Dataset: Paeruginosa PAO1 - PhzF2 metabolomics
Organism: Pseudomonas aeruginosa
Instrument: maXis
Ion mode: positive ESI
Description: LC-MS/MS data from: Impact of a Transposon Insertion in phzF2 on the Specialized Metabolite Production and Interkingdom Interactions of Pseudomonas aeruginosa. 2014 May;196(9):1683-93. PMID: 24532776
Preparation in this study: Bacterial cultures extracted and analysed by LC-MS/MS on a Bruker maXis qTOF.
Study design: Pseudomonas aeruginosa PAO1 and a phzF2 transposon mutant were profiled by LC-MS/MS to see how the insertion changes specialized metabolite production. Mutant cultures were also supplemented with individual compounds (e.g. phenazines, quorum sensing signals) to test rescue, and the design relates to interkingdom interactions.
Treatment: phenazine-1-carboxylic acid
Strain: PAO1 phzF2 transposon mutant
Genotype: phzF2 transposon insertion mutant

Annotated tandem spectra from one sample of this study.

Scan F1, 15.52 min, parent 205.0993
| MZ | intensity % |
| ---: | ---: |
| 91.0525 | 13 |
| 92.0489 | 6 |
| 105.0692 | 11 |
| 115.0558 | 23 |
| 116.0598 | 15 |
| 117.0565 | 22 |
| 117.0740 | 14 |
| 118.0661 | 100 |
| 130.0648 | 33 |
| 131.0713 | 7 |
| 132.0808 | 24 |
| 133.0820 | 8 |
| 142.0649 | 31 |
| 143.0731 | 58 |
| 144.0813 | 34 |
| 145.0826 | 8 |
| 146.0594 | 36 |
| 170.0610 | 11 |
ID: Composition C11H13N2O2+; not identified further. Confidence 1.00.

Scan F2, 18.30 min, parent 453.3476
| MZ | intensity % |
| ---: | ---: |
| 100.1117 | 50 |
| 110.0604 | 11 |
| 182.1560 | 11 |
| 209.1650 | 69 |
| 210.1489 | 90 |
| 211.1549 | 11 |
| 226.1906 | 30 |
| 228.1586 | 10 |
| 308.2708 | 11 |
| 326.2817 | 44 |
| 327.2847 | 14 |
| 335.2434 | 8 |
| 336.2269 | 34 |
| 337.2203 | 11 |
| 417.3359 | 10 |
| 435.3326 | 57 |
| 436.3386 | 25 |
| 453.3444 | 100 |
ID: Composition C24H45N4O4+; not identified further. Confidence 1.00.

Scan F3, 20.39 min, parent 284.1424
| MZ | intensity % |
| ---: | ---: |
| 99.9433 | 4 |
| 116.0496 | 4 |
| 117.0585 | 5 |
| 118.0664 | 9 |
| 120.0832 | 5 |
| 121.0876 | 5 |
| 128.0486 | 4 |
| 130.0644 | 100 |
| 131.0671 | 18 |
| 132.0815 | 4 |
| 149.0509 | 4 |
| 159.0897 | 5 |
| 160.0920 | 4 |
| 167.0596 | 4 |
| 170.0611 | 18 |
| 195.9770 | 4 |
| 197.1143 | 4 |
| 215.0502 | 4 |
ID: Fragment formulas: 170.0611 C11H8NO+, 132.0815 C9H10N+, 130.0644 C9H8N+, 128.0486 C9H6N+, 118.0664 C8H8N+, 116.0496 C8H6N+. [M+H]+ of C16H17N3O2: cyclo(L-Trp-L-Pro), O=C1NC(Cc2c[nH]c3ccccc23)C(=O)N2CCCC12, or an isomer much like it. Likely class: Carboxylic acids and derivatives. Confidence 0.94.
Chance of each structure for C16H17N3O2 [M+H]+: cyclo(L-Trp-L-Pro), O=C1NC(Cc2c[nH]c3ccccc23)C(=O)N2CCCC12: 0.94; none of these: 0.06

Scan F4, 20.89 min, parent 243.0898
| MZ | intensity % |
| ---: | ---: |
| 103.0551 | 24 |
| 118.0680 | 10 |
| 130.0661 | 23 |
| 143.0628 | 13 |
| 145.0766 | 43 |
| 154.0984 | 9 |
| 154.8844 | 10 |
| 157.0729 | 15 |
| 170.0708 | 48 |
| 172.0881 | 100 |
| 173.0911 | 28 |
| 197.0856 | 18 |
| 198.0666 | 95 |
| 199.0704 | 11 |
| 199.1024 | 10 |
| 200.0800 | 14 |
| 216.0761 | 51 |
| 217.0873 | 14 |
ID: Fragments: 198.0666 C11H8N3O+, 172.0881 C10H10N3+. [M+H]+ of C12H10N4O2. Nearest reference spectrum lumichrome, Oc1nc(O)c2nc3cc(C)c(C)cc3nc2n1; the fit is partial, so an isomer is as likely.

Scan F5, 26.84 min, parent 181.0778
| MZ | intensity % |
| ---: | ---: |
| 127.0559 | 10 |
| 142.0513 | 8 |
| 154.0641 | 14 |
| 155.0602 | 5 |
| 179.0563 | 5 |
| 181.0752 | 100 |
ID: C12H9N2+; most likely C12H8N2 as [M+H]+. No structure assigned. Confidence 0.99.
Chance of each structure for C12H8N2 [M+H]+: 1,10-Phenanthroline, c1cnc2c(c1)ccc1cccnc12: 0.44; 1,7-phenanthroline, c1cnc2c(c1)ccc1ncccc12: 0.18; 4-(2-pyridin-4-ylethynyl)pyridine, C(#Cc1ccncc1)c1ccncc1: 0.06; none of these: 0.32

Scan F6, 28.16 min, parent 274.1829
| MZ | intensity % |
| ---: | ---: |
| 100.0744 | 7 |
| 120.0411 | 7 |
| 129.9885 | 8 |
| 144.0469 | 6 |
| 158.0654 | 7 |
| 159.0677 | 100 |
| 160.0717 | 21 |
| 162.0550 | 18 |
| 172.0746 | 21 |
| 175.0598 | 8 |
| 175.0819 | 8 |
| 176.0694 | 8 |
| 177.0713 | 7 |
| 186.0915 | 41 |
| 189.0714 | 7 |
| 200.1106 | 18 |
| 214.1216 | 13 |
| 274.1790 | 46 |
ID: Assigned ions: 186.0915 C12H12NO+, 172.0746 C11H10NO+, 162.0550 C9H8NO2+. C17H24NO2+; most likely C17H23NO2 as [M+H]+. No structure assigned. Confidence 0.96.
Chance of each structure for C17H23NO2 [M+H]+: 2-n-octyl-4-hydroxyquinoline N-oxide, CCCCCCCCc1cc(O)c2ccccc2[n+]1[O-]: 0.48; 2-heptyl-1-methoxy-4(1H)-quinolinone, CCCCCCCc1cc(=O)c2ccccc2n1OC: 0.05; none of these: 0.47

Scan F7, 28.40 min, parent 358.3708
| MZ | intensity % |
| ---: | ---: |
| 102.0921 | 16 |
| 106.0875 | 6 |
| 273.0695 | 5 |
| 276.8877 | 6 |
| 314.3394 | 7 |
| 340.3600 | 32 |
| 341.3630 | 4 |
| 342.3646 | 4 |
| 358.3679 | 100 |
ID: Assigned ions: 340.3600 C22H46NO+, 314.3394 C20H44NO+. Ion formula probably C22H48NO2+. Confidence 0.87.

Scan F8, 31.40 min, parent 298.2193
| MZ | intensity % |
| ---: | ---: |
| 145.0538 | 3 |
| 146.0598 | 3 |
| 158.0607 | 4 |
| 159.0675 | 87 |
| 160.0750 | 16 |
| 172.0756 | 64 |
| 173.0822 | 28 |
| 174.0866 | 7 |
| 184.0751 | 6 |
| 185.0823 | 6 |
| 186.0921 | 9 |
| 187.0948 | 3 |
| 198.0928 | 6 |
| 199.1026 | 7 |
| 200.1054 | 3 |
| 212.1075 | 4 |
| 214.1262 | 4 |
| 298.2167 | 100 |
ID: Level 3: C20H27NO | [M+H]+ | c1(CC=CCCCCCCCC)cc(=O)c2ccccc2[nH]1 or isomer The spectrum does not place double bonds or branches.

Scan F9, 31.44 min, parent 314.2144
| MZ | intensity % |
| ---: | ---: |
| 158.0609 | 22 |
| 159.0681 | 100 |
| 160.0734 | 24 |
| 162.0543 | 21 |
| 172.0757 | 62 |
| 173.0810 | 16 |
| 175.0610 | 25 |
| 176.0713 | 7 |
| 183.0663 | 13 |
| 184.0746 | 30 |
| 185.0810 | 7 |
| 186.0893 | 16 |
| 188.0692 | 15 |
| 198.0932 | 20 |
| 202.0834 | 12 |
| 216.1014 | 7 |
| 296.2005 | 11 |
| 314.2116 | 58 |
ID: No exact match. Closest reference: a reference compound, CCCCCC=CCc1c(C)c(O)c2ccccc2[n+]1[O-] ([M+H]+ 286.1802), shifted by +28.0313 (+C2H4). Likely C20H27NO2, observed as [M+H]+. The scaffold is a hypothesis.

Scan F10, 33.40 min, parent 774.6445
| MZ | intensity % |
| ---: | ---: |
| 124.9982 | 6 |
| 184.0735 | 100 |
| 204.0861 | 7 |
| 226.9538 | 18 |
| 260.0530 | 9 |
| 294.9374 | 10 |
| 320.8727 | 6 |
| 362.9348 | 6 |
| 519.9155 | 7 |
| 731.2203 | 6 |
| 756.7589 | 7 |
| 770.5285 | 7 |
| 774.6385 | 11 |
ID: [M+H]+ of PC O-36:1, C44H88NO7P (rule-based lipid annotation).

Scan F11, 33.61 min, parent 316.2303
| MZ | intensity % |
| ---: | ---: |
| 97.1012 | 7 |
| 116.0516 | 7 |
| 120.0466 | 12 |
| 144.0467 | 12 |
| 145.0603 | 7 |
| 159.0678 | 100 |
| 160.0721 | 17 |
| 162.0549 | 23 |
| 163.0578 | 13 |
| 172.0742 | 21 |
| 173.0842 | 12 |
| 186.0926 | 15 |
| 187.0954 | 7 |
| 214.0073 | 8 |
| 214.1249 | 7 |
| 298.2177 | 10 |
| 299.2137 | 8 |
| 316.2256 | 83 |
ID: C20H30NO2+; most likely C20H29NO2 as [M+H]+. No structure assigned. Likely class: Quinolines and derivatives. Confidence 0.95.
Chance of each structure for C20H29NO2 [M+H]+: 1-hydroxy-2-undecylquinolin-4-one, CCCCCCCCCCCc1cc(=O)c2ccccc2n1O: 0.47; none of these: 0.53

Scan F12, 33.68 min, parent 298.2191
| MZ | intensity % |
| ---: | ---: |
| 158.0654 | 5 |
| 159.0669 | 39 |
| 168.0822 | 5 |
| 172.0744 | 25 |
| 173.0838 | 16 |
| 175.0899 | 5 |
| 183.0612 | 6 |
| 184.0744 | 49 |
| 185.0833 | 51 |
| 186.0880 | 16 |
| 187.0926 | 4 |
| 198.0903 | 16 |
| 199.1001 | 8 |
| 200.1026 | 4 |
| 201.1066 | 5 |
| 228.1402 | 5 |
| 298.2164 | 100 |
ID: Peaks explained: 198.0903 C13H12NO+, 184.0744 C12H10NO+, 172.0744 C11H10NO+, 168.0822 C12H10N+. Level 4: C20H27NO | [M+H]+.

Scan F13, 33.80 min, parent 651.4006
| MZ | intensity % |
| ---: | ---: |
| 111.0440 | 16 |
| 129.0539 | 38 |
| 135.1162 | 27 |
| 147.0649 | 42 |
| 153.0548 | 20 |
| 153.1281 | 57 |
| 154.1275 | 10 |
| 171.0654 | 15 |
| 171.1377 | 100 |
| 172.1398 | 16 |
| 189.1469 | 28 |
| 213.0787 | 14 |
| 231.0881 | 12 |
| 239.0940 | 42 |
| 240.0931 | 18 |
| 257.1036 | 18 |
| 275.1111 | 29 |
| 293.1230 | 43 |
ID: Main product ions: 293.1230 C12H21O8+, 171.1377 C10H19O2+, 153.1281 C10H17O+, 147.0649 C6H11O4+. C32H59O13+; most likely C32H58O13 as [M+H]+. No structure assigned. Likely class: Fatty Acyls. Confidence 0.98.
Chance of each structure for C32H58O13 [M+H]+: Rha-Rha-C10-C10, CCCCCCCC(CC(=O)O)OC(=O)CC(CCCCCCC)OC1OC(C)C(O)C(O)C1OC1OC(C)C(O)C(O)C1O: 0.49; CCCCCCCC(CC(=O)O)OC(=O)CC(CCCCCCC)OC1OC(C)C(O)C(OC2OC(C)C(O)C(O)C2O)C1O: 0.08; none of these: 0.43

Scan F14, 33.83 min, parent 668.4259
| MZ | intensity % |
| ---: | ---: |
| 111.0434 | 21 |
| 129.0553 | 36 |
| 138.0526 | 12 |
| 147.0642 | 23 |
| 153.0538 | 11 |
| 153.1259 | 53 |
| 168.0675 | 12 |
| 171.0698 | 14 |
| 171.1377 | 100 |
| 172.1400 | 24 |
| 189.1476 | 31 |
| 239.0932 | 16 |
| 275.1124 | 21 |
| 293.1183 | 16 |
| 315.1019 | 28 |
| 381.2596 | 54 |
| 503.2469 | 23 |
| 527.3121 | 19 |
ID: Fragment formulas: 189.1476 C10H21O3+, 171.1377 C10H19O2+, 153.1259 C10H17O+, 129.0553 C6H9O3+. C32H62NO13+; most likely C32H58O13 as [M+NH4]+. No structure assigned. Confidence 0.90.
Chance of each structure for C32H58O13 [M+NH4]+: Rha-Rha-C10-C10, CCCCCCCC(CC(=O)O)OC(=O)CC(CCCCCCC)OC1OC(C)C(O)C(O)C1OC1OC(C)C(O)C(O)C1O: 0.47; CCCCCCCC(CC(=O)O)OC(=O)CC(CCCCCCC)OC1OC(C)C(O)C(OC2OC(C)C(O)C(O)C2O)C1O: 0.12; none of these: 0.41

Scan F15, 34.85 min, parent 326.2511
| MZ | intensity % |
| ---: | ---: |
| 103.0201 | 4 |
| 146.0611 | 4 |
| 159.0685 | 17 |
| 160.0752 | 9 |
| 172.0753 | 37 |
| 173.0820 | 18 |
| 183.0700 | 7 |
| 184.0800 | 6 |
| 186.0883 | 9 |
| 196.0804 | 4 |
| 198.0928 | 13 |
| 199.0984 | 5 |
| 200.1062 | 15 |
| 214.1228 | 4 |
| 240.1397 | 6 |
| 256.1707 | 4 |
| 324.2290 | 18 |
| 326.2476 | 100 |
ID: Main product ions: 256.1707 C17H22NO+, 240.1397 C16H18NO+, 200.1062 C13H14NO+, 198.0928 C13H12NO+, 172.0753 C11H10NO+, 160.0752 C10H10NO+. C22H32NO+; most likely C22H31NO as [M+H]+. No structure assigned. Confidence 0.92.
Chance of each structure for C22H31NO [M+H]+: 2-[(E)-tridec-4-enyl]-1H-quinolin-4-one, CCCCCCCCC=CCCCc1cc(=O)c2ccccc2[nH]1: 0.30; none of these: 0.70

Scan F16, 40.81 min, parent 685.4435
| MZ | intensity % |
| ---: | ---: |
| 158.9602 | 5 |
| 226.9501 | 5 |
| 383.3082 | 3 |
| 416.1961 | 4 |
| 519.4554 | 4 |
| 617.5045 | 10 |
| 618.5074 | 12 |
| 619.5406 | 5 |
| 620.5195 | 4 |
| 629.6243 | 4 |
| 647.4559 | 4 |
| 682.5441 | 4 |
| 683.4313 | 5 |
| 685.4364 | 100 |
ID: No annotation.

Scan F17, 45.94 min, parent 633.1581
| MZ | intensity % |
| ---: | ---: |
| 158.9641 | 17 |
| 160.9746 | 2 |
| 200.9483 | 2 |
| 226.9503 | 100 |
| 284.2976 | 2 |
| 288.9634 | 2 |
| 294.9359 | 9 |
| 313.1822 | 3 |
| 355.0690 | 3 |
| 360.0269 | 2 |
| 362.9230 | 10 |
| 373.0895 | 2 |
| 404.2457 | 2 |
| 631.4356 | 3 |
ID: No confident match or formula.

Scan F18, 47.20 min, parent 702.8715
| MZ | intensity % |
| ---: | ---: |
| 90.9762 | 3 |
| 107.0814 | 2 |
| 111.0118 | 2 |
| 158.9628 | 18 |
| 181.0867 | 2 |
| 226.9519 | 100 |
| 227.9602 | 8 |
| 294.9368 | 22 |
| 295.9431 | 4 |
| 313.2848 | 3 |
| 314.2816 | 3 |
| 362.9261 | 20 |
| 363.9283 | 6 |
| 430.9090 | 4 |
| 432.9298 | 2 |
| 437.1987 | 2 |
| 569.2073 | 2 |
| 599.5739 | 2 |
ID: Unassigned.

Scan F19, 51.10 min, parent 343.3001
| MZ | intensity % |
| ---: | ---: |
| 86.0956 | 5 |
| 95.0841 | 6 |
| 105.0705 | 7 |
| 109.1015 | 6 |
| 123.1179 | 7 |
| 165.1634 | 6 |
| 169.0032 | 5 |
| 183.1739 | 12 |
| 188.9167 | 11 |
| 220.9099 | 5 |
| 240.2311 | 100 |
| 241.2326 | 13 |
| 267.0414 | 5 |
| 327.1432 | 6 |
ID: Fragments: 240.2311 C15H30NO+, 183.1739 C12H23O+, 105.0705 C8H9+. Composition C19H39N2O3+; not identified further. Confidence 1.00.
